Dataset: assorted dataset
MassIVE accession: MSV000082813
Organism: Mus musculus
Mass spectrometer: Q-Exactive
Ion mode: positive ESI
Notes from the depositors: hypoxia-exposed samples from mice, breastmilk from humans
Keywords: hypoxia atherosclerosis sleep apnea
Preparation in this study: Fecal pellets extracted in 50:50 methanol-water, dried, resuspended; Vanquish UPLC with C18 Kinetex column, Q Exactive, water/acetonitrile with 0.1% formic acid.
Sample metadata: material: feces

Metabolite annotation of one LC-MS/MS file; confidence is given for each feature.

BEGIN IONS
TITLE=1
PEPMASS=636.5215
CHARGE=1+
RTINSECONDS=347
57.0705 46 C4H9+
59.0497 61 C3H7O+
69.0703 80 C5H9+
71.0860 43 C5H11+
81.0702 74 C6H9+
83.0858 79 C6H11+
95.0858 76 C7H11+
97.1015 80 C7H13+
109.1016 51 C8H13+
245.2267 43 C18H29+
264.2692 100 C18H34N+
282.2799 42 C18H36NO+
290.2484 81 C19H32NO+
308.2591 40 C19H34NO2+
END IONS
Tentative composition C38H70NO6+. This ion alone may not settle the call. Estimated probability 0.54.

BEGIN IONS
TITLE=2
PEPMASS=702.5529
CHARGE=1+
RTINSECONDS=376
57.0705 9 C4H9+
71.0860 10 C5H11+
81.0702 11 C6H9+
95.0858 14 C7H11+
97.1015 9 C7H13+
109.1016 10 C8H13+
184.0742 28 C9H12O4+•
238.2535 18 C16H32N+
250.2535 100 C17H32N+
251.2569 16
264.2692 18 C18H34N+
313.2744 53 C19H37O3+
314.2778 10
504.4785 13 C33H62NO2+
END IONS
[M+H]+ of HexCer 33:1;O3, C39H75NO9. Estimated probability 0.92.

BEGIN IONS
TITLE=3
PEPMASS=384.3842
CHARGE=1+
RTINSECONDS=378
57.0705 9 C4H9+
62.0606 100 C2H8NO+
69.0704 5 C5H9+
71.0859 8 C5H11+
81.0703 8 C6H9+
83.0858 5 C6H11+
85.1014 2
95.0858 9 C7H11+
97.1015 5 C7H13+
109.1016 4 C8H13+
338.3426 11 C22H44NO+
366.3744 3
367.3590 9 C24H47O2+
384.3845 14 precursor
END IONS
[M+H]+ of NAE 22:0, C24H49NO2 (rule-based lipid annotation). The spectrum gives chain length, not branching or attachment site.

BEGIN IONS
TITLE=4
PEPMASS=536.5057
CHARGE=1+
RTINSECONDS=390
57.0705 4
60.0450 36 C2H6NO+
81.0702 5 C6H9+
95.0857 6 C7H11+
109.1016 4
121.1018 3
252.2691 5 C17H34N+
264.2692 20 C18H34N+
280.2641 12 C18H34NO+
281.2957 29
282.2798 100 C18H36NO+
283.2831 11
298.2747 3
299.3063 23
END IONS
Ion formula C34H66NO3+; adduct and structure open. Estimated probability 0.99.

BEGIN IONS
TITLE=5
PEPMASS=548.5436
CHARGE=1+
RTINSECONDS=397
56.0500 4 C3H6N+
81.0702 5 C6H9+
82.0654 11 C5H8N+
95.0857 5 C7H11+
238.2533 7 C16H32N+
250.2534 73 C17H32N+
251.2568 14
252.2692 10 C17H34N+
264.2690 100 C18H34N+
265.2724 20
268.2639 7 C17H34NO+
282.2795 11 C18H36NO+
292.3003 26 C20H38N+
293.3037 6
END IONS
Ion formula C36H70NO2+; adduct and structure open. Class: Sphingolipids. Estimated probability 1.00.

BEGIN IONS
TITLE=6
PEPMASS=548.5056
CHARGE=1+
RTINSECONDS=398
56.0501 4
81.0702 6 C6H9+
82.0654 12 C5H8N+
95.0857 5 C7H11+
238.2534 8 C16H32N+
250.2534 91 C17H32N+
251.2568 16
252.2693 10 C17H34N+
264.2690 100 C18H34N+
265.2725 19
268.2639 10 C17H34NO+
282.2796 11 C18H36NO+
292.3003 27 C20H38N+
293.3038 6
END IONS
[M+H]+ of Cer 35:3;O2, C35H65NO3 (rule-based lipid annotation).

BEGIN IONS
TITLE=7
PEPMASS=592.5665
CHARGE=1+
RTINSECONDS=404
82.0654 7
180.1025 9
236.2378 5
264.2691 12 C18H34N+
280.3004 9 C19H38N+
282.2798 3 C18H36NO+
292.3005 100 C20H38N+
293.3038 21
303.1709 3
309.3270 11
310.3111 46 C20H40NO+
311.3145 7
327.3375 8
574.5571 3 C38H72NO2+
END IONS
[M+H]+ of C38H73NO3. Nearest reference: Cer 20:1;O2/18:1; the fit is partial. (ceramide)

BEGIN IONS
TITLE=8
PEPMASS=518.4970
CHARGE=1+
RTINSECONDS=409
56.0500 4
81.0701 4 C6H9+
82.0654 12 C5H8N+
93.0701 3
95.0857 5 C7H11+
224.2377 9 C15H30N+
236.2377 95 C16H30N+
237.2411 16
252.2690 11 C17H34N+
254.2482 10 C16H32NO+
262.2533 6 C18H32N+
264.2690 100 C18H34N+
265.2724 22
282.2796 9 C18H36NO+
END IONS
Likely formula C34H65NO3 ([M+H-H2O]+, ion C34H64NO2+). Class: Sphingolipids. Estimated probability 0.97.

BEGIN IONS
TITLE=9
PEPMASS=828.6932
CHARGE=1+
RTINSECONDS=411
56.0501 4
60.0450 13 C2H6NO+
67.0547 4
81.0701 5 C6H9+
95.0858 5 C7H11+
184.0742 10
252.2691 16 C17H34N+
253.2724 4
264.2692 100 C18H34N+
265.2726 23
282.2797 13 C18H36NO+
292.3004 9 C20H38N+
630.6200 6 C42H80NO2+
648.6303 5 C42H82NO3+
END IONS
[M+H]+ of HexCer 42:1;O3, C48H93NO9. Estimated probability 0.92.

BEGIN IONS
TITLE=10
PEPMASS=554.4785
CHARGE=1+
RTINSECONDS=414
69.0703 12 C5H9+
76.0397 100 C2H6NO2+
81.0702 15 C6H9+
83.0858 15 C6H11+
95.0857 13 C7H11+
97.1014 16 C7H13+
121.1017 14 C9H13+
135.1174 12 C10H15+
237.2217 20 C16H29O+
280.2641 10 C18H34NO+
282.2795 13 C18H36NO+
312.2539 45 C18H34NO3+
313.2575 10
330.2646 12 C18H36NO4+
END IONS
Ion formula C33H64NO5+; adduct and structure open. Class: Carboxylic acids and derivatives. Estimated probability 1.00.

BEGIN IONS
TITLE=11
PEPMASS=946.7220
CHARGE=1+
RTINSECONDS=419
82.0654 3
95.0858 3
236.2379 17 C16H30N+
237.2415 2
250.2536 11 C17H32N+
252.2693 10 C17H34N+
264.2693 100 C18H34N+
265.2727 18
282.2798 10 C18H36NO+
586.5941 3
604.6042 8 C40H78NO2+
605.6082 4
END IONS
Likely formula C52H99NO13 ([M+H]+, ion C52H100NO13+). Class: Sphingolipids. Estimated probability 0.98.

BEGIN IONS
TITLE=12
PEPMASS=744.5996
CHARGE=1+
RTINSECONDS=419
81.0702 4 C6H9+
95.0858 5 C7H11+
131.0709 4
184.0742 8
236.2379 9 C16H30N+
252.2693 18 C17H34N+
264.2693 100 C18H34N+
265.2727 20
282.2797 8 C18H36NO+
292.3004 6 C20H38N+
313.2744 4
546.5276 12 C36H68NO2+
547.5317 5
564.5361 4 C36H70NO3+
END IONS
Likely formula C42H81NO9 ([M+H]+, ion C42H82NO9+). Class: Sphingolipids. Estimated probability 0.97.

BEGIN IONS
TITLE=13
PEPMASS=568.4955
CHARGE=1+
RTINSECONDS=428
76.0397 100 C2H6NO2+
81.0702 20 C6H9+
83.0859 14 C6H11+
95.0858 23 C7H11+
97.1015 15 C7H13+
121.1018 12 C9H13+
264.2693 16 C18H34N+
281.2959 16
282.2799 57 C18H36NO+
283.2834 25
299.3065 13
326.2698 56 C19H36NO3+
327.2733 12
344.2804 14 C19H38NO4+
END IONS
Likely formula C34H65NO5 ([M+H]+, ion C34H66NO5+). Class: Carboxylic acids and derivatives. Estimated probability 0.93.
Possible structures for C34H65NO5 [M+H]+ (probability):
48% CC(C)CCCCCCCCCCCC(=O)OC(CCCCCCCCCCCC(C)C)CC(=O)NCC(=O)O
52% something else

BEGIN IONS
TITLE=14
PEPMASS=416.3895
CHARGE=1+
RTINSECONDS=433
57.0705 19 C4H9+
71.0860 23 C5H11+
81.0702 54 C6H9+
83.0858 26 C6H11+
95.0858 60 C7H11+
106.0655 28 C7H8N+
107.0859 21 C8H11+
109.1017 48 C8H13+
135.1175 40 C10H15+
147.1176 57 C11H15+
149.1331 21 C11H17+
161.1328 41 C12H17+
369.3527 100 C27H45+
370.3557 35
END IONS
Likely formula C28H49NO ([M+H]+, ion C28H50NO+). Class: Steroids and steroid derivatives. Estimated probability 0.92.
Possible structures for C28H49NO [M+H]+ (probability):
5% CC(C)CCCC(C)C1CCC2C3C(CN)C=C4CC(O)CCC4(C)C3CCC12C
4% CONC1CCC2(C)C(=CCC3C2CCC2(C)C(C(C)CCCC(C)C)CCC32)C1 (in silico)
3% CC(C)CCCC(C)C1CCC2C3CC=C4CC(O)CCC4(CCN)C3CCC12C
3% CC(C)CCCC(C)C1CCC2C3CC=C4CC(NCO)CCC4(C)C3CCC12C (in silico)
3% CC(C)CCCC(C)C1CCC2C3CC=C4CC(OCN)CCC4(C)C3CCC12C (in silico)
82% something else

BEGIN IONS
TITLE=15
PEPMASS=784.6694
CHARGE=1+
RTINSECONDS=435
81.0702 2
82.0655 3
95.0858 3
184.0742 9
236.2379 11 C16H30N+
237.2414 2
250.2536 9 C17H32N+
252.2692 9 C17H34N+
264.2693 100 C18H34N+
265.2727 19
282.2798 9 C18H36NO+
586.5936 2
604.6044 3
END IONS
Level 3: HexCer 18:1;O2/22:0 | C46H89NO8 | [M+H]+. Double-bond positions are not determined.

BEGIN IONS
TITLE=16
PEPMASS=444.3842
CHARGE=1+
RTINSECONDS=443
57.0705 10 C4H9+
58.0294 6 C2H4NO+
69.0704 11 C5H9+
71.0860 8 C5H11+
81.0702 14 C6H9+
83.0858 10 C6H11+
95.0858 11 C7H11+
97.1015 7 C7H13+
109.1016 8 C8H13+
137.0605 6 C8H9O2+
139.0761 12 C8H11O2+
165.0916 9 C10H13O2+
426.3742 18 C29H48NO+
444.3848 100 precursor
END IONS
Likely formula C29H49NO2 ([M+H]+, ion C29H50NO2+). Class: Steroids and steroid derivatives. Estimated probability 0.72.

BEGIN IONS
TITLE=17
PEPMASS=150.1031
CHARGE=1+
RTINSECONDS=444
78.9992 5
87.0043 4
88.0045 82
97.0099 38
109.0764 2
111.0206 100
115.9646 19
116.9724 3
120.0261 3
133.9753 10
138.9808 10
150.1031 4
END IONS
Unknown.

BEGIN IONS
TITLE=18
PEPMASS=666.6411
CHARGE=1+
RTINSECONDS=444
60.0450 100 C2H6NO+
69.0704 11 C5H9+
81.0703 12 C6H9+
83.0859 10 C6H11+
95.0858 13 C7H11+
264.2693 45 C18H34N+
265.2534 10 C18H33O+
265.2728 10
282.2799 49 C18H36NO+
283.2834 9
300.2906 29 C18H38NO2+
318.3011 10 C18H40NO3+
648.6310 17 C42H82NO3+
649.6346 9
END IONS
Likely formula C42H83NO4 ([M+H]+, ion C42H84NO4+). Class: Sphingolipids. Estimated probability 0.98.

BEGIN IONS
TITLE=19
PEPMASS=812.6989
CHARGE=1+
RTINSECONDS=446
81.0702 3
82.0654 4
86.0967 5
95.0858 2
184.0742 42
252.2691 10 C17H34N+
264.2692 100 C18H34N+
265.2726 18
282.2798 8 C18H36NO+
292.3005 7 C20H38N+
632.6360 2
END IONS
[M+H]+ of HexCer 18:1;O2/24:0, C48H93NO8 (rule-based lipid annotation).

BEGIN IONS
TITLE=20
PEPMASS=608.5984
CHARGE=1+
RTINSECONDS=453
60.0450 7 C2H6NO+
72.0448 5 C3H6NO+
82.0654 8 C5H8N+
95.0858 6 C7H11+
224.2379 9 C15H30N+
236.2379 100 C16H30N+
237.2413 21
250.2535 30 C17H32N+
251.2568 6
254.2485 11 C16H32NO+
264.2692 32 C18H34N+
282.2799 9 C18H36NO+
298.2748 7 C18H36NO2+
310.3116 6 C20H40NO+
END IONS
[M+H]+ of Cer 39:1;O2, C39H77NO3 (rule-based lipid annotation). Only the total of carbons and double bonds is known.
